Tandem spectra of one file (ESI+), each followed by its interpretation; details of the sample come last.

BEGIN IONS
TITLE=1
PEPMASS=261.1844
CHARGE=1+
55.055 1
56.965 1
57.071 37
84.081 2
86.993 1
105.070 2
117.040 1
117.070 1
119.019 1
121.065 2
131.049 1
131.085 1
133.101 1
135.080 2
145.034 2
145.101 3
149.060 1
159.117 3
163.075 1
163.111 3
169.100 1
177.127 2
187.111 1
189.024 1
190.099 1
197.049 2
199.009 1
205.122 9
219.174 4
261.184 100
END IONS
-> C17H25O2+; most likely C17H24O2 as [M+H]+. No structure assigned. Observed at 1.7 min.
Peak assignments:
  m/z 261.184 C17H25O2+ precursor
  m/z 219.174 C15H23O+ (loss of C2H2O)
  m/z 205.122 C13H17O2+ (loss of C4H8)
  m/z 177.127 C12H17O+ (loss of C5H8O)
  m/z 163.111 C11H15O+ (loss of C6H10O)
  m/z 159.117 C12H15+
  m/z 145.101 C11H13+
  m/z 135.080 C9H11O+
  m/z 121.065 C8H9O+
  m/z 105.070 C8H9+
  m/z 57.071 C4H9+

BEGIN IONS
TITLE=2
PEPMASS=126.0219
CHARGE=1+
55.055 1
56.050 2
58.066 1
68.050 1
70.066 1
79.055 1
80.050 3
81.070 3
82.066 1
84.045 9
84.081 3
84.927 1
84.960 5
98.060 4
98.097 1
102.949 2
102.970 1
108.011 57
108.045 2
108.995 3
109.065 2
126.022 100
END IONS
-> Best structure, with high confidence: Taurine, NCCS(=O)(=O)O (C2H7NO3S, [M+H]+). Observed at 1.2 min.
Peak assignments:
  m/z 126.022 C2H8NO3S+ precursor
  m/z 108.995 C2H5O3S+ (loss of NH3)
  m/z 108.011 C2H6NO2S+ (loss of H2O)
Structure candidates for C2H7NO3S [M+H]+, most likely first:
  Taurine, NCCS(=O)(=O)O 0.97
  something else 0.03

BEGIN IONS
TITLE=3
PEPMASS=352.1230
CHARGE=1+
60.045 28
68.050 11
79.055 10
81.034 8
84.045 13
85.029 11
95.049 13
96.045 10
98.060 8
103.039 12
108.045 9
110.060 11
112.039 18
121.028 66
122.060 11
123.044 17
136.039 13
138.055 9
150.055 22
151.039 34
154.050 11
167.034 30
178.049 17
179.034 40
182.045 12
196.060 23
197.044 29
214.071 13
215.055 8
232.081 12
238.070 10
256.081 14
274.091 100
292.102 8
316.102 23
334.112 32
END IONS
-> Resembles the [M+H]+ spectrum of Aceneuramic acid (CC(=O)NC(C(O)CC(=O)C(=O)O)C(O)C(O)C(O)CO, m/z 310.1133); the precursor differs by +C2H2O. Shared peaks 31, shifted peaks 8. That gives C13H21NO10 ([M+H]+). Likely change: an acetyl group added. The scaffold is a hypothesis. Observed at 1.3 min.
Peak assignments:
  m/z 334.112 C13H20NO9+ (loss of H2O)
  m/z 316.102 C13H18NO8+ (loss of 2 H2O)
  m/z 274.091 C11H16NO7+ (loss of C2H6O3)
  m/z 256.081 C11H14NO6+ (loss of C2H8O4)
  m/z 238.070 C11H12NO5+
  m/z 232.081 C9H14NO6+
  m/z 215.055 C9H11O6+
  m/z 214.071 C9H12NO5+
  m/z 179.034 C9H7O4+
  m/z 178.049 C9H8NO3+
  m/z 167.034 C8H7O4+
  m/z 154.050 C7H8NO3+
  m/z 151.039 C8H7O3+
  m/z 150.055 C8H8NO2+
  m/z 138.055 C7H8NO2+
  m/z 136.039 C7H6NO2+
  m/z 123.044 C7H7O2+
  m/z 122.060 C7H8NO+
  m/z 121.028 C7H5O2+
  m/z 112.039 C5H6NO2+
  m/z 110.060 C6H8NO+
  m/z 108.045 C6H6NO+
  m/z 103.039 C4H7O3+
  m/z 98.060 C5H8NO+
  m/z 96.045 C5H6NO+
  m/z 95.049 C6H7O+
  m/z 85.029 C4H5O2+
  m/z 84.045 C4H6NO+
  m/z 81.034 C5H5O+
  m/z 68.050 C4H6N+
  m/z 60.045 C2H6NO+

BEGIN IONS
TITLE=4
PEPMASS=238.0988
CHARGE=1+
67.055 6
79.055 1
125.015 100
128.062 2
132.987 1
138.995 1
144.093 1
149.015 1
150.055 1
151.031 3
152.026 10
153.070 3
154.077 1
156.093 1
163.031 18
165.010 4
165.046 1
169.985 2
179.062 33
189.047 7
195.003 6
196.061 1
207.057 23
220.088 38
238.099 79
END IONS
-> Level 2: Ketamine | C13H16ClNO | [M+H]+ | CNC1(c2ccccc2Cl)CCCCC1=O Stereochemistry is not determined. Class: Benzenoids / Benzene and substituted derivatives. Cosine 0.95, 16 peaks. Observed at 1.7 min.
Peak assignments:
  m/z 238.099 C13H17ClNO+ precursor
  m/z 220.088 C13H15ClN+ (loss of H2O)
  m/z 207.057 C12H12ClO+ (loss of CH5N)
  m/z 189.047 C12H10Cl+ (loss of CH7NO)
  m/z 179.062 C11H12Cl+ (loss of C2H5NO)
  m/z 165.046 C10H10Cl+ (loss of C3H7NO)
  m/z 165.010 C9H6ClO+ (loss of C4H11N)
  m/z 163.031 C10H8Cl+ (loss of C3H9NO)
  m/z 152.026 C8H7ClN+ (loss of C5H10O)
  m/z 151.031 C9H8Cl+ (loss of C4H9NO)
  m/z 149.015 C9H6Cl+ (loss of C4H11NO)
  m/z 138.995 C7H4ClO+ (loss of C6H13N)
  m/z 125.015 C7H6Cl+ chlorobenzyl
  m/z 67.055 C5H7+

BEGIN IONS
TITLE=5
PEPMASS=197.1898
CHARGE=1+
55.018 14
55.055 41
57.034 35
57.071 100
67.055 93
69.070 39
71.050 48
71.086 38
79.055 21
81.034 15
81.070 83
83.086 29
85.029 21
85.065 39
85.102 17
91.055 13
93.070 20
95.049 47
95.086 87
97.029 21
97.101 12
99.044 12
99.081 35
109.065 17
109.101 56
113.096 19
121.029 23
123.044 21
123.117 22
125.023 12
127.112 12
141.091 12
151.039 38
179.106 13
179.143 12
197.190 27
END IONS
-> Composition C13H25O+; not identified further. Observed at 1.2 min.
Peak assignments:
  m/z 197.190 C13H25O+ precursor
  m/z 127.112 C8H15O+ (loss of C5H10)
  m/z 123.117 C9H15+ (loss of C4H10O)
  m/z 113.096 C7H13O+ (loss of C6H12)
  m/z 109.101 C8H13+ (loss of C5H12O)
  m/z 99.081 C6H11O+ (loss of C7H14)
  m/z 97.101 C7H13+
  m/z 95.086 C7H11+
  m/z 93.070 C7H9+
  m/z 85.102 C6H13+
  m/z 85.065 C5H9O+
  m/z 83.086 C6H11+
  m/z 81.070 C6H9+
  m/z 79.055 C6H7+
  m/z 71.086 C5H11+
  m/z 71.050 C4H7O+
  m/z 69.070 C5H9+
  m/z 67.055 C5H7+
  m/z 57.071 C4H9+
  m/z 57.034 C3H5O+
  m/z 55.055 C4H7+
  m/z 55.018 C3H3O+

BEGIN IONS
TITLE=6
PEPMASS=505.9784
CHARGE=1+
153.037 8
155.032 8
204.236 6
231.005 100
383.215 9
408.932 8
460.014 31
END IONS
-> No confident match or formula. Observed at 1.1 min.

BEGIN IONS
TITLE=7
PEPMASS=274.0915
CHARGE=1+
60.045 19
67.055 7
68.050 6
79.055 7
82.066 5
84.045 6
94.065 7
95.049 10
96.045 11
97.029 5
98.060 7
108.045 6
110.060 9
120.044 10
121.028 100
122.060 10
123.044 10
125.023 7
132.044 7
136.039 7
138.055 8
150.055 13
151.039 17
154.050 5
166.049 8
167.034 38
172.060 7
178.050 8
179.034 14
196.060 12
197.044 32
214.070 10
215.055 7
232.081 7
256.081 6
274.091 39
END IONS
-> Composition C11H16NO7+; not identified further. Observed at 1.5 min.
Peak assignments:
  m/z 274.091 C11H16NO7+ precursor
  m/z 232.081 C9H14NO6+ (loss of C2H2O)
  m/z 215.055 C9H11O6+ (loss of C2H5NO)
  m/z 214.070 C9H12NO5+ (loss of C2H4O2)
  m/z 197.044 C9H9O5+ (loss of C2H7NO2)
  m/z 196.060 C9H10NO4+ (loss of C2H6O3)
  m/z 179.034 C9H7O4+ (loss of C2H9NO3)
  m/z 178.050 C9H8NO3+ (loss of C2H8O4)
  m/z 172.060 C7H10NO4+
  m/z 167.034 C8H7O4+
  m/z 166.049 C8H8NO3+
  m/z 154.050 C7H8NO3+
  m/z 151.039 C8H7O3+
  m/z 150.055 C8H8NO2+
  m/z 138.055 C7H8NO2+
  m/z 136.039 C7H6NO2+
  m/z 132.044 C8H6NO+
  m/z 125.023 C6H5O3+
  m/z 123.044 C7H7O2+
  m/z 122.060 C7H8NO+
  m/z 121.028 C7H5O2+
  m/z 120.044 C7H6NO+
  m/z 110.060 C6H8NO+
  m/z 108.045 C6H6NO+
  m/z 98.060 C5H8NO+
  m/z 97.029 C5H5O2+
  m/z 96.045 C5H6NO+
  m/z 95.049 C6H7O+
  m/z 94.065 C6H8N+
  m/z 84.045 C4H6NO+
  m/z 82.066 C5H8N+
  m/z 79.055 C6H7+
  m/z 68.050 C4H6N+
  m/z 67.055 C5H7+
  m/z 60.045 C2H6NO+

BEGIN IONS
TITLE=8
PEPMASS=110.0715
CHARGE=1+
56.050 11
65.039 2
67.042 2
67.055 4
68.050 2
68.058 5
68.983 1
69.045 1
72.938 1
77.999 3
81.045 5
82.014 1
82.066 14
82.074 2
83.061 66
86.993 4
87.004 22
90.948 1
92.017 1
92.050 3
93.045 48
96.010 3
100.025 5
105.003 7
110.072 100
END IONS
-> C5H8N3+; most likely C5H7N3 as [M+H]+. No structure assigned. Observed at 1.1 min.
Peak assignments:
  m/z 110.072 C5H8N3+ precursor
  m/z 93.045 C5H5N2+ (loss of NH3)
  m/z 83.061 C4H7N2+ (loss of HCN)
  m/z 81.045 C4H5N2+ (loss of CH3N)
  m/z 56.050 C3H6N+ (loss of C2H2N2)
Structure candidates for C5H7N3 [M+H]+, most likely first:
  2-(1H-imidazol-5-yl)ethenamine, NC=Cc1cnc[nH]1 0.16
  something else 0.84

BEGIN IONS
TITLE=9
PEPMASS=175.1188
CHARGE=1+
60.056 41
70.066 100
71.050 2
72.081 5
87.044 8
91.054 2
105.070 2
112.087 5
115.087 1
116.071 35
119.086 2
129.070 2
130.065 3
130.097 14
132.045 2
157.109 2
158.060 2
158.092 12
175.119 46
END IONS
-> Arginine, C6H14N4O2, [M+H]+, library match (level 2). SMILES N=C(N)NCCCC(N)C(=O)O Stereochemistry is not determined. Belongs to Organic acids and derivatives > Carboxylic acids and derivatives. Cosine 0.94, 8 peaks. Observed at 1.2 min.
Peak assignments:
  m/z 175.119 C6H15N4O2+ precursor
  m/z 158.092 C6H12N3O2+ (loss of NH3)
  m/z 130.097 C5H12N3O+ (loss of CH3NO)
  m/z 116.071 C5H10NO2+ (loss of CH5N3)
  m/z 115.087 C5H11N2O+ (loss of CH4N2O)
  m/z 112.087 C5H10N3+ (loss of CH5NO2)
  m/z 72.081 C4H10N+
  m/z 71.050 C4H7O+
  m/z 70.066 C4H8N+

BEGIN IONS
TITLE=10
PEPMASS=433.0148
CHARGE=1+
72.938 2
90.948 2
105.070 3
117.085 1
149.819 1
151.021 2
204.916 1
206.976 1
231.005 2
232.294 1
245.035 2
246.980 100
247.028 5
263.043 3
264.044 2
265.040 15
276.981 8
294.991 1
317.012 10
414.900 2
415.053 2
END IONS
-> No annotation. Observed at 1.6 min.

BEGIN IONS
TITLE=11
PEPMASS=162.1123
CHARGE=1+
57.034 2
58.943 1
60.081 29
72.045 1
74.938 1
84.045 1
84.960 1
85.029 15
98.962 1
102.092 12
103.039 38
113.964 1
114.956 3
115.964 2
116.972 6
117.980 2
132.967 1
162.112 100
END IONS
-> Composition C7H16NO3+; not identified further. Observed at 1.6 min.
Peak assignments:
  m/z 162.112 C7H16NO3+ precursor
  m/z 103.039 C4H7O3+ (loss of C3H9N)
  m/z 102.092 C5H12NO+ (loss of C2H4O2)
  m/z 85.029 C4H5O2+ (loss of C3H11NO)
  m/z 60.081 C3H10N+
  m/z 57.034 C3H5O+

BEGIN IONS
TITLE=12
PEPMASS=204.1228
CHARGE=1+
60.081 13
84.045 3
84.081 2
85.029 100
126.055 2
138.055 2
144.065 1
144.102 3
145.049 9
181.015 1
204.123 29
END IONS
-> Composition C9H18NO4+; not identified further. Observed at 2.0 min.
Peak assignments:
  m/z 204.123 C9H18NO4+ precursor
  m/z 145.049 C6H9O4+ (loss of C3H9N)
  m/z 85.029 C4H5O2+
  m/z 60.081 C3H10N+

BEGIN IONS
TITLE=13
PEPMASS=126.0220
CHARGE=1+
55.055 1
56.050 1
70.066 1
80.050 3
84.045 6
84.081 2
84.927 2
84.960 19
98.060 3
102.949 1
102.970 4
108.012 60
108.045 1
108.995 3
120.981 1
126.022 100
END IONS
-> Best structure, with high confidence: Taurine, NCCS(=O)(=O)O (C2H7NO3S, [M+H]+). Observed at 1.8 min.
Peak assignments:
  m/z 126.022 C2H8NO3S+ precursor
  m/z 108.995 C2H5O3S+ (loss of NH3)
  m/z 108.012 C2H6NO2S+ (loss of H2O)
Structure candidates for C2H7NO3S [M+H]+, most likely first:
  Taurine, NCCS(=O)(=O)O 0.97
  something else 0.03

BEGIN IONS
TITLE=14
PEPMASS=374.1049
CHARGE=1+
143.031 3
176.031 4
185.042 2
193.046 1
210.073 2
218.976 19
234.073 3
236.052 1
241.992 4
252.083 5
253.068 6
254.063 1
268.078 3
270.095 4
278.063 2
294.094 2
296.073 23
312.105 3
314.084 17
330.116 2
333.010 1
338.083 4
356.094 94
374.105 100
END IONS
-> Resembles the [M+Na]+ spectrum of N-acetylneuraminate (CC(=O)NC1C(O)CC(O)(C(=O)O)OC1C(O)C(O)CO, m/z 332.0952); the precursor differs by +C2H2O. (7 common, 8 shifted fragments) So [M+Na]+ of C13H21NO10. Suggests an acetyl group added. The scaffold is a hypothesis. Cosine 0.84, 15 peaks. Observed at 1.2 min.
Peak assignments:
  m/z 374.105 C13H21NNaO10+ precursor
  m/z 356.094 C13H19NNaO9+ (loss of H2O)
  m/z 330.116 C12H21NNaO8+ (loss of CO2)
  m/z 314.084 C11H17NNaO8+ (loss of C2H4O2)
  m/z 312.105 C12H19NNaO7+ (loss of CH2O3)
  m/z 296.073 C11H15NNaO7+ (loss of C2H6O3)
  m/z 294.094 C12H17NNaO6+ (loss of CH4O4)
  m/z 270.095 C10H17NNaO6+
  m/z 268.078 C10H15NNaO6+
  m/z 254.063 C9H13NNaO6+
  m/z 253.068 C10H14NaO6+
  m/z 252.083 C10H15NNaO5+
  m/z 236.052 C9H11NNaO5+
  m/z 234.073 C10H13NNaO4+
  m/z 210.073 C8H13NNaO4+
  m/z 185.042 C6H10NaO5+
  m/z 176.031 C7H7NNaO3+
  m/z 143.031 C4H8NaO4+

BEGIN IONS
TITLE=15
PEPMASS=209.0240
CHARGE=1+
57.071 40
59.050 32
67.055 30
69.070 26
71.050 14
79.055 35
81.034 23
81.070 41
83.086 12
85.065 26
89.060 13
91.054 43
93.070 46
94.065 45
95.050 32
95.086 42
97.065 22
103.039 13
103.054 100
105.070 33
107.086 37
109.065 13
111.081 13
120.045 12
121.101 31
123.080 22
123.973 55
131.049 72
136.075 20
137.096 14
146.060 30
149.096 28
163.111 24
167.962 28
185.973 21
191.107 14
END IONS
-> C8H10NaO3S+; most likely C8H10O3S as [M+Na]+. No structure assigned. Likely class: Benzene and substituted derivatives. Another ion of the same compound would help confirm this. Observed at 1.5 min.
Peak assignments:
  m/z 109.065 C7H9O+ (loss of CHNaO2S)
  m/z 105.070 C8H9+
  m/z 103.054 C8H7+
  m/z 103.039 C4H7O3+
  m/z 97.065 C6H9O+
  m/z 95.050 C6H7O+
  m/z 93.070 C7H9+
  m/z 91.054 C7H7+
  m/z 89.060 C4H9O2+
  m/z 85.065 C5H9O+
  m/z 81.070 C6H9+
  m/z 81.034 C5H5O+
  m/z 79.055 C6H7+
  m/z 71.050 C4H7O+
  m/z 69.070 C5H9+
  m/z 67.055 C5H7+
  m/z 59.050 C3H7O+
  m/z 57.071 C4H9+

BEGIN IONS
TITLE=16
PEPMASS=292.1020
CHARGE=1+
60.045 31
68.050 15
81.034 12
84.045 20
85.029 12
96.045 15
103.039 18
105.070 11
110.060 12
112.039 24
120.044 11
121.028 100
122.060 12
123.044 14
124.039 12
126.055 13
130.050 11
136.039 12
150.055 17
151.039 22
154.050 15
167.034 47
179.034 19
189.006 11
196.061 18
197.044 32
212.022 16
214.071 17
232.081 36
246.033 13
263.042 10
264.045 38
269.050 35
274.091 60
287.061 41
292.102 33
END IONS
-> Composition C11H18NO8+; not identified further. Likely class: Organooxygen compounds. Observed at 1.1 min.
Peak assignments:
  m/z 292.102 C11H18NO8+ precursor
  m/z 274.091 C11H16NO7+ (loss of H2O)
  m/z 232.081 C9H14NO6+ (loss of C2H4O2)
  m/z 214.071 C9H12NO5+ (loss of C2H6O3)
  m/z 197.044 C9H9O5+ (loss of C2H9NO3)
  m/z 196.061 C9H10NO4+ (loss of C2H8O4)
  m/z 179.034 C9H7O4+
  m/z 167.034 C8H7O4+
  m/z 154.050 C7H8NO3+
  m/z 151.039 C8H7O3+
  m/z 150.055 C8H8NO2+
  m/z 136.039 C7H6NO2+
  m/z 130.050 C5H8NO3+
  m/z 126.055 C6H8NO2+
  m/z 124.039 C6H6NO2+
  m/z 123.044 C7H7O2+
  m/z 122.060 C7H8NO+
  m/z 121.028 C7H5O2+
  m/z 120.044 C7H6NO+
  m/z 112.039 C5H6NO2+
  m/z 110.060 C6H8NO+
  m/z 105.070 C8H9+
  m/z 103.039 C4H7O3+
  m/z 96.045 C5H6NO+
  m/z 85.029 C4H5O2+
  m/z 84.045 C4H6NO+
  m/z 81.034 C5H5O+
  m/z 68.050 C4H6N+
  m/z 60.045 C2H6NO+

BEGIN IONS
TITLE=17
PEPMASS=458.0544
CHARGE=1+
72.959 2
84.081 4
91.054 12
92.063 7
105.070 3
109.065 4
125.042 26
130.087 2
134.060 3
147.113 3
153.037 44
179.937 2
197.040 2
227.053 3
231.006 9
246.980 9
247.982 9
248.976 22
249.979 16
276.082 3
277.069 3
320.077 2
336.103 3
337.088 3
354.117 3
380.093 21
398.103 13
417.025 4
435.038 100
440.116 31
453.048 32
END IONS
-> Unassigned. Observed at 1.1 min.

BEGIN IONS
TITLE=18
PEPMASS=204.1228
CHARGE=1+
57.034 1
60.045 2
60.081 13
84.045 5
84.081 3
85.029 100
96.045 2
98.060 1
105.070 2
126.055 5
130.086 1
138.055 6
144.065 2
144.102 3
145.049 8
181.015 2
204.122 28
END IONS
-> Level 2: Acetylcarnitine | C9H17NO4 | [M+H]+ | C[N+](C)(C)CC(CC(=O)[O-])OC(C)=O Lipid shorthand: CAR 2:0. Class: Fatty Acyls. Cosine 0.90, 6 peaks. Observed at 1.2 min.
Peak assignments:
  m/z 204.122 C9H18NO4+ precursor
  m/z 145.049 C6H9O4+ (loss of C3H9N)
  m/z 144.102 C7H14NO2+ (loss of C2H4O2)
  m/z 85.029 C4H5O2+ acylcarnitine marker
  m/z 84.081 C5H10N+
  m/z 60.081 C3H10N+ protonated trimethylamine
  m/z 57.034 C3H5O+

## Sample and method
Acquired on: q-exactive plus
Sample: run type: pooled QC
Title: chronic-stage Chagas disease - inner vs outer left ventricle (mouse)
